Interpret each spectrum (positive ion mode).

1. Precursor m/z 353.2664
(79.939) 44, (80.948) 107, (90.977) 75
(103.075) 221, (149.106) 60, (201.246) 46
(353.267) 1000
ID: Not annotated. Elutes at 6.0 min.

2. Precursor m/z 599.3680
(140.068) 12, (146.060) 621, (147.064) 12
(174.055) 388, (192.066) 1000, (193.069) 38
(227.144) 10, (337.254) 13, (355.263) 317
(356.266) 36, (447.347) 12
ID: C34H51N2O7+; most likely C34H47NO7 as [M+NH4]+. No structure assigned. Class: Steroids and steroid derivatives. Elutes at 5.9 min.
Chance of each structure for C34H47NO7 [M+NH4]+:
CC(CCC(=O)O)C1CCC2C3C(O)CC4CC(OC(=O)CC5C(=O)Nc6ccccc65)CCC4(C)C3CC(O)C12C (in silico) 0.15
other 0.85
Peaks:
m/z 146.060 C9H8NO+
m/z 174.055 C10H8NO2+
m/z 192.066 C10H10NO3+
m/z 355.263 C24H35O2+

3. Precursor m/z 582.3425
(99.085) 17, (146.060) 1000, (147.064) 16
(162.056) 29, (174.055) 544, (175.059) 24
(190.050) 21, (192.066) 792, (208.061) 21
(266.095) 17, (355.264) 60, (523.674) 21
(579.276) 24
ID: C34H48NO7+; most likely C34H47NO7 as [M+H]+. No structure assigned. Elutes at 5.6 min.
Chance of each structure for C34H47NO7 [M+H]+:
CC(CCC(=O)O)C1CCC2C3C(O)CC4CC(OC(=O)CC5C(=O)Nc6ccccc65)CCC4(C)C3CC(O)C12C (in silico) 0.17
other 0.83
Peaks:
m/z 146.060 C9H8NO+
m/z 174.055 C10H8NO2+
m/z 192.066 C10H10NO3+
m/z 355.264 C24H35O2+

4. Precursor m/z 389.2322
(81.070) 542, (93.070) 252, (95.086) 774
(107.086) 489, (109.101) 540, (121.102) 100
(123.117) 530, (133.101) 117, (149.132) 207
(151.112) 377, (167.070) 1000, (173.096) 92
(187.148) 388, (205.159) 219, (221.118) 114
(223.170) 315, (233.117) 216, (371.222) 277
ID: Ion formula C23H33O5+; adduct and structure open. Elutes at 6.0 min.
Peaks:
m/z 81.070 C6H9+
m/z 93.070 C7H9+
m/z 95.086 C7H11+
m/z 107.086 C8H11+
m/z 109.101 C8H13+
m/z 121.102 C9H13+
m/z 123.117 C9H15+
m/z 133.101 C10H13+
m/z 149.132 C11H17+
m/z 151.112 C10H15O+
m/z 167.070 C9H11O3+
m/z 173.096 C12H13O+
m/z 187.148 C14H19+
m/z 205.159 C14H21O+
m/z 221.118 C13H17O3+
m/z 223.170 C14H23O2+
m/z 233.117 C14H17O3+
m/z 371.222 C23H31O4+ (H2O lost)

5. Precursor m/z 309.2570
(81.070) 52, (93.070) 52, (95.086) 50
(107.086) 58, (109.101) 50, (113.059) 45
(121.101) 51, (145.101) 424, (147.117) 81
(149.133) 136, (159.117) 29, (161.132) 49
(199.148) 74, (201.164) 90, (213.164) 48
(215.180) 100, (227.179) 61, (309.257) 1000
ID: Ion formula C23H33+; adduct and structure open. May be an in-source fragment. Elutes at 5.4 min.
Peaks:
m/z 81.070 C6H9+
m/z 93.070 C7H9+
m/z 95.086 C7H11+
m/z 107.086 C8H11+
m/z 109.101 C8H13+
m/z 121.101 C9H13+
m/z 145.101 C11H13+
m/z 147.117 C11H15+
m/z 149.133 C11H17+
m/z 159.117 C12H15+
m/z 161.132 C12H17+
m/z 199.148 C15H19+
m/z 201.164 C15H21+
m/z 213.164 C16H21+ (C7H12 lost)
m/z 215.180 C16H23+ (C7H10 lost)
m/z 227.179 C17H23+ (C6H10 lost)
m/z 309.257 precursor

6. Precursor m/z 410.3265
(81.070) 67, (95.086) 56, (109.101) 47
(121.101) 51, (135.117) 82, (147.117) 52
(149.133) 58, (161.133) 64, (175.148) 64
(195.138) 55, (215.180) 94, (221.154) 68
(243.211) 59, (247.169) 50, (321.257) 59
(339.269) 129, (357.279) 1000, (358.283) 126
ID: Putatively Deoxycholic acid (C24H40O4, [M+NH4]+): CC(CCC(=O)O)C1CCC2C3CCC4CC(O)CCC4(C)C3CC(O)C12C The isomer ChenoDeoxyCholic acid (CC(CCC(=O)O)C1CCC2C3C(O)CC4CC(O)CCC4(C)C3CCC12C) fits about as well. Belongs to Lipids and lipid-like molecules / Steroids and steroid derivatives. Elutes at 5.7 min.
Peaks:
m/z 81.070 C6H9+
m/z 95.086 C7H11+
m/z 109.101 C8H13+
m/z 121.101 C9H13+
m/z 135.117 C10H15+
m/z 147.117 C11H15+
m/z 149.133 C11H17+
m/z 161.133 C12H17+
m/z 175.148 C13H19+
m/z 195.138 C12H19O2+
m/z 215.180 C16H23+
m/z 221.154 C14H21O2+
m/z 321.257 C24H33+ (H11NO4 lost)
m/z 339.269 C24H35O+ (H9NO3 lost)
m/z 357.279 C24H37O2+ (2 H2O + NH3 lost)

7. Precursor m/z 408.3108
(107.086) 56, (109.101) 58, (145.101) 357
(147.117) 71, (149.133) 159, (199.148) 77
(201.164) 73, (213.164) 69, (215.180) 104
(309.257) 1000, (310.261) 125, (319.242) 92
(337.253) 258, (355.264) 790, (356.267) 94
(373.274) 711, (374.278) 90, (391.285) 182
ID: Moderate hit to 12-Ketolithocholic acid, CC(CCC(=O)O)C1CCC2C3CCC4CC(O)CCC4(C)C3CC(=O)C12C; C24H38O4 as [M+NH4]+. The formula is firmer than the structure. Elutes at 5.4 min.
Peaks:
m/z 107.086 C8H11+
m/z 109.101 C8H13+
m/z 145.101 C11H13+
m/z 147.117 C11H15+
m/z 149.133 C11H17+
m/z 199.148 C15H19+
m/z 201.164 C15H21+
m/z 213.164 C16H21+
m/z 215.180 C16H23+
m/z 309.257 C23H33+ (CH9NO4 lost)
m/z 337.253 C24H33O+ (H9NO3 lost)
m/z 355.264 C24H35O2+ (2 H2O + NH3 lost)
m/z 373.274 C24H37O3+ (H2O + NH3 lost)
m/z 391.285 C24H39O4+ (NH3 lost)

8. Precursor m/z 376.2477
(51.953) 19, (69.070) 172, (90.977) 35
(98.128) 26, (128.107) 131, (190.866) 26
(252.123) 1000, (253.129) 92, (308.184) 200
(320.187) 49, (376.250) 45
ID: Ion formula C22H34NO4+; adduct and structure open. Elutes at 5.7 min.
Peaks:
m/z 69.070 C5H9+
m/z 128.107 C7H14NO+
m/z 252.123 C13H18NO4+
m/z 320.187 C18H26NO4+ (C4H8 lost)
m/z 376.250 precursor

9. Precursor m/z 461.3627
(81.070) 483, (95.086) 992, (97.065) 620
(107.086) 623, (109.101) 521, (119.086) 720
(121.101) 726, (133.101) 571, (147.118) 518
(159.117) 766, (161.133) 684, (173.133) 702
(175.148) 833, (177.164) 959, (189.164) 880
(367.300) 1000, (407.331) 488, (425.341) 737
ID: C29H49O4+; most likely C29H48O4 as [M+H]+. No structure assigned. Elutes at 5.7 min.
Peaks:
m/z 81.070 C6H9+
m/z 95.086 C7H11+
m/z 97.065 C6H9O+
m/z 107.086 C8H11+
m/z 109.101 C8H13+
m/z 119.086 C9H11+
m/z 121.101 C9H13+
m/z 133.101 C10H13+
m/z 147.118 C11H15+
m/z 159.117 C12H15+
m/z 161.133 C12H17+
m/z 173.133 C13H17+
m/z 175.148 C13H19+
m/z 177.164 C13H21+
m/z 189.164 C14H21+
m/z 367.300 C26H39O+ (C3H10O3 lost)
m/z 407.331 C29H43O+ (3 H2O lost)
m/z 425.341 C29H45O2+ (2 H2O lost)

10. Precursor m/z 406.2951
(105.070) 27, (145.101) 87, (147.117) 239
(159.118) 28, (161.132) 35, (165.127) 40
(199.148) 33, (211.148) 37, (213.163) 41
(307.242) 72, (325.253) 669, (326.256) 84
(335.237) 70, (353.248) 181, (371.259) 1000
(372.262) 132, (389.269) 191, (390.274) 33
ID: Ion formula C24H40NO4+; adduct and structure open. Class: Steroids and steroid derivatives. Elutes at 5.5 min.
Peaks:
m/z 145.101 C11H13+
m/z 147.117 C11H15+
m/z 165.127 C11H17O+
m/z 213.163 C16H21+
m/z 307.242 C23H31+ (CH9NO4 lost)
m/z 325.253 C23H33O+ (CH7NO3 lost)
m/z 335.237 C24H31O+ (H9NO3 lost)
m/z 353.248 C24H33O2+ (2 H2O + NH3 lost)
m/z 371.259 C24H35O3+ (H2O + NH3 lost)
m/z 389.269 C24H37O4+ (NH3 lost)

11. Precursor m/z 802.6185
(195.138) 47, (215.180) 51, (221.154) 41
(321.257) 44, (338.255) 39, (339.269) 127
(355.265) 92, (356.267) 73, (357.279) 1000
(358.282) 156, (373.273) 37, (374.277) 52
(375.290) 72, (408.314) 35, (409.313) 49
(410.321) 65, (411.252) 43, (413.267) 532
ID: Ion formula C48H84NO8+; adduct and structure open. Another ion of the same compound would help confirm this. Elutes at 5.7 min.
Peaks:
m/z 195.138 C12H19O2+
m/z 215.180 C16H23+
m/z 221.154 C14H21O2+
m/z 321.257 C24H33+
m/z 339.269 C24H35O+
m/z 355.265 C24H35O2+
m/z 357.279 C24H37O2+
m/z 375.290 C24H39O3+
m/z 411.252 C26H35O4+
m/z 413.267 C26H37O4+

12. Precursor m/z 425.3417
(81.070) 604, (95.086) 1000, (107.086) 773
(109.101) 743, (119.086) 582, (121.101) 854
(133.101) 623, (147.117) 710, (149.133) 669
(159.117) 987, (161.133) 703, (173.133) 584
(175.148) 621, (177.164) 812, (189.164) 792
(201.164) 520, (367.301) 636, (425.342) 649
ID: Ion formula C29H45O2+; adduct and structure open. Elutes at 5.7 min.
Peaks:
m/z 81.070 C6H9+
m/z 95.086 C7H11+
m/z 107.086 C8H11+
m/z 109.101 C8H13+
m/z 119.086 C9H11+
m/z 121.101 C9H13+
m/z 133.101 C10H13+
m/z 147.117 C11H15+
m/z 149.133 C11H17+
m/z 159.117 C12H15+
m/z 161.133 C12H17+
m/z 173.133 C13H17+
m/z 175.148 C13H19+
m/z 177.164 C13H21+
m/z 189.164 C14H21+
m/z 201.164 C15H21+
m/z 367.301 C26H39O+ (C3H6O lost)
m/z 425.342 precursor

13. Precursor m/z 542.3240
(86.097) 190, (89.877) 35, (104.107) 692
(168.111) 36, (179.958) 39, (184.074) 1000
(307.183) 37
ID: LPC 20:5, C28H48NO7P, [M+H]+; lysophosphatidylcholine by its class-specific fragments. Elutes at 5.8 min.
Peaks:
m/z 86.097 C5H12N+
m/z 104.107 C5H14NO+
m/z 184.074 C5H15NO4P+

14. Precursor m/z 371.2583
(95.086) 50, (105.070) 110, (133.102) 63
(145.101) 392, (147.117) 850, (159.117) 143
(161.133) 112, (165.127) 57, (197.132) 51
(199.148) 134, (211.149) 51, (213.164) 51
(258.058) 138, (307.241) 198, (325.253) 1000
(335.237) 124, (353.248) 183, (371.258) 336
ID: Ion formula C24H35O3+; adduct and structure open. Elutes at 5.5 min.
Peaks:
m/z 95.086 C7H11+
m/z 105.070 C8H9+
m/z 133.102 C10H13+
m/z 145.101 C11H13+
m/z 147.117 C11H15+
m/z 159.117 C12H15+
m/z 161.133 C12H17+
m/z 165.127 C11H17O+
m/z 197.132 C15H17+
m/z 199.148 C15H19+
m/z 211.149 C16H19+
m/z 213.164 C16H21+
m/z 307.241 C23H31+ (CH2O2 + H2O lost)
m/z 325.253 C23H33O+ (CH2O2 lost)
m/z 335.237 C24H31O+ (2 H2O lost)
m/z 353.248 C24H33O2+ (H2O lost)
m/z 371.258 precursor

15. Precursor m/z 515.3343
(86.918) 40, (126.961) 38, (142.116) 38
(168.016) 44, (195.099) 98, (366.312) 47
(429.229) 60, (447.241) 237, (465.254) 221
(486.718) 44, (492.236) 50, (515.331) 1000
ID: No annotation. Elutes at 5.5 min.

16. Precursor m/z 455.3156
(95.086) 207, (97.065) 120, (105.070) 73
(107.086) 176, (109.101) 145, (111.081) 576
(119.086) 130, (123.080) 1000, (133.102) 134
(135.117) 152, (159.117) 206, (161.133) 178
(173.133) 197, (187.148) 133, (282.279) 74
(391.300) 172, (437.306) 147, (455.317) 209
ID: Ion formula C29H43O4+; adduct and structure open. Elutes at 6.0 min.
Peaks:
m/z 95.086 C7H11+
m/z 97.065 C6H9O+
m/z 105.070 C8H9+
m/z 107.086 C8H11+
m/z 109.101 C8H13+
m/z 111.081 C7H11O+
m/z 119.086 C9H11+
m/z 123.080 C8H11O+
m/z 133.102 C10H13+
m/z 135.117 C10H15+
m/z 159.117 C12H15+
m/z 161.133 C12H17+
m/z 173.133 C13H17+
m/z 187.148 C14H19+
m/z 391.300 C28H39O+ (CH2O2 + H2O lost)
m/z 437.306 C29H41O3+ (H2O lost)
m/z 455.317 precursor

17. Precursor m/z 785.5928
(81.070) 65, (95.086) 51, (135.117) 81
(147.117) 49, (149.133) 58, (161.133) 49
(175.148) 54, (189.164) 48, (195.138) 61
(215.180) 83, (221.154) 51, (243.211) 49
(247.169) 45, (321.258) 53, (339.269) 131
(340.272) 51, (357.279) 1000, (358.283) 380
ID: Ion formula C48H81O8+; adduct and structure open. Elutes at 5.7 min.
Chance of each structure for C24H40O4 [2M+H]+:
Deoxycholic acid, CC(CCC(=O)O)C1CCC2C3CCC4CC(O)CCC4(C)C3CC(O)C12C 0.30
ChenoDeoxyCholic acid, CC(CCC(=O)O)C1CCC2C3C(O)CC4CC(O)CCC4(C)C3CCC12C 0.13
Hyodeoxycholic acid, CC(CCC(=O)O)C1CCC2C3CC(O)C4CC(O)CCC4(C)C3CCC12C 0.05
CC(CCC(=O)O)C1CCC2C3CCC4CC(O)CCC4(C)C3C(O)CC12C 0.04
1beta,3alpha-Dihydroxy-5beta-cholan-24-oic Acid, CC(CCC(=O)O)C1CCC2C3CCC4CC(O)CC(O)C4(C)C3CCC12C 0.03
other 0.45
Peaks:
m/z 81.070 C6H9+
m/z 95.086 C7H11+
m/z 135.117 C10H15+
m/z 147.117 C11H15+
m/z 149.133 C11H17+
m/z 161.133 C12H17+
m/z 175.148 C13H19+
m/z 189.164 C14H21+
m/z 195.138 C12H19O2+
m/z 215.180 C16H23+
m/z 221.154 C14H21O2+
m/z 243.211 C18H27+
m/z 247.169 C16H23O2+
m/z 321.258 C24H33+
m/z 339.269 C24H35O+
m/z 357.279 C24H37O2+

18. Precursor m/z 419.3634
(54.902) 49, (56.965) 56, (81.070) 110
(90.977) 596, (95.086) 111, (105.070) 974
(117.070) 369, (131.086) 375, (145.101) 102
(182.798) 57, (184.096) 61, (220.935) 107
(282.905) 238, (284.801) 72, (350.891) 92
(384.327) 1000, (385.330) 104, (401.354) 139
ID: Ion formula C26H47N2O2+; adduct and structure open. Elutes at 5.5 min.
Peaks:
m/z 81.070 C6H9+
m/z 95.086 C7H11+
m/z 105.070 C8H9+
m/z 117.070 C9H9+
m/z 131.086 C10H11+
m/z 145.101 C11H13+
m/z 384.327 C26H42NO+ (H2O + NH3 lost)
m/z 401.354 C26H45N2O+ (H2O lost)

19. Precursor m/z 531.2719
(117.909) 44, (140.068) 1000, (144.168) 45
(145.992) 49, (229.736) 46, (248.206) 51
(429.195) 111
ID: Unknown. Elutes at 5.8 min.

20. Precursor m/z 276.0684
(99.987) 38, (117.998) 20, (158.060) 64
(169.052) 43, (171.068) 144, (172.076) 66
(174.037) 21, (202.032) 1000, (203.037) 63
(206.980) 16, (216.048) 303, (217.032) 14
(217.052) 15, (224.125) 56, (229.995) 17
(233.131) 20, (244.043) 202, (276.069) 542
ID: Ion formula C14H14NO3S+; adduct and structure open. Elutes at 5.6 min.
Peaks:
m/z 158.060 C10H8NO+
m/z 171.068 C11H9NO+•
m/z 172.076 C11H10NO+
m/z 202.032 C11H8NOS+ (C3H6O2 lost)
m/z 216.048 C12H10NOS+ (C2H4O2 lost)
m/z 244.043 C13H10NO2S+ (CH4O lost)
m/z 276.069 precursor
